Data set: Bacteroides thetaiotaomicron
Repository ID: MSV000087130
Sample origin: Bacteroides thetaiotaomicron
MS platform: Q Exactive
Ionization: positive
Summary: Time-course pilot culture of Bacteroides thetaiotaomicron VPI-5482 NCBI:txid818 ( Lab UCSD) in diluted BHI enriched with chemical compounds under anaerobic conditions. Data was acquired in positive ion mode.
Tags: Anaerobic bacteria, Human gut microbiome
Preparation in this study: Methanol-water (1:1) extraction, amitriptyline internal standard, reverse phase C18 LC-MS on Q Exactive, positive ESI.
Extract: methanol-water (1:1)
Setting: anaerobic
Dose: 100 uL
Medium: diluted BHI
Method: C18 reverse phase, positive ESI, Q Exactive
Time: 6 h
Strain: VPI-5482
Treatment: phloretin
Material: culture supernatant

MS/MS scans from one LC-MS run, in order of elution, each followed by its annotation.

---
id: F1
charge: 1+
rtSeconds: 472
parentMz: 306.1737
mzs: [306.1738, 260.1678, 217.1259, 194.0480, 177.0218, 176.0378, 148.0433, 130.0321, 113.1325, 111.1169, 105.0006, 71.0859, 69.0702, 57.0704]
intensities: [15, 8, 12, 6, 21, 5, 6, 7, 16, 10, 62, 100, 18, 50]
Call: Ion formula C14H28NO4S+; adduct and structure open. Class: Carboxylic acids and derivatives.
Peak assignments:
  306.1738 precursor
  260.1678 C13H26NO2S+ loss of CH2O2
  217.1259 C11H21O2S+ loss of C3H7NO2
  194.0480 C6H12NO4S+
  177.0218 C6H9O4S+
  176.0378 C6H10NO3S+
  148.0433 C5H10NO2S+
  130.0321 C5H8NOS+
  113.1325 C8H17+
  111.1169 C8H15+
  105.0006 C3H5O2S+
  71.0859 C5H11+
  69.0702 C5H9+
  57.0704 C4H9+

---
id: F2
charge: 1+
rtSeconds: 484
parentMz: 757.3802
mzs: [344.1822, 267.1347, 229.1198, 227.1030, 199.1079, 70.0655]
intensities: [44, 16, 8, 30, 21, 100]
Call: Level 4: C34H56N6O11S | [M+H]+.
Peak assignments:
  344.1822 C15H26N3O6+
  229.1198 C11H13N6+
  199.1079 C9H15N2O3+
  70.0655 C4H8N+

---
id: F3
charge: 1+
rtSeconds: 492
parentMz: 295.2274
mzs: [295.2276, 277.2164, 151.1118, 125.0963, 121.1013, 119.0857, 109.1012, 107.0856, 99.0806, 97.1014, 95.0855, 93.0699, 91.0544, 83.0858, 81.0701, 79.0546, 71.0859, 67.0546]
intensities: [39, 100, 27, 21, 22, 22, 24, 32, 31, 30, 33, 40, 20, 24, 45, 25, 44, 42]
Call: Ion formula C18H31O3+; adduct and structure open.
Peak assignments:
  295.2276 precursor
  277.2164 C18H29O2+ loss of H2O
  151.1118 C10H15O+
  125.0963 C8H13O+
  121.1013 C9H13+
  119.0857 C9H11+
  109.1012 C8H13+
  107.0856 C8H11+
  99.0806 C6H11O+
  97.1014 C7H13+
  95.0855 C7H11+
  93.0699 C7H9+
  91.0544 C7H7+
  83.0858 C6H11+
  81.0701 C6H9+
  79.0546 C6H7+
  71.0859 C5H11+
  67.0546 C5H7+
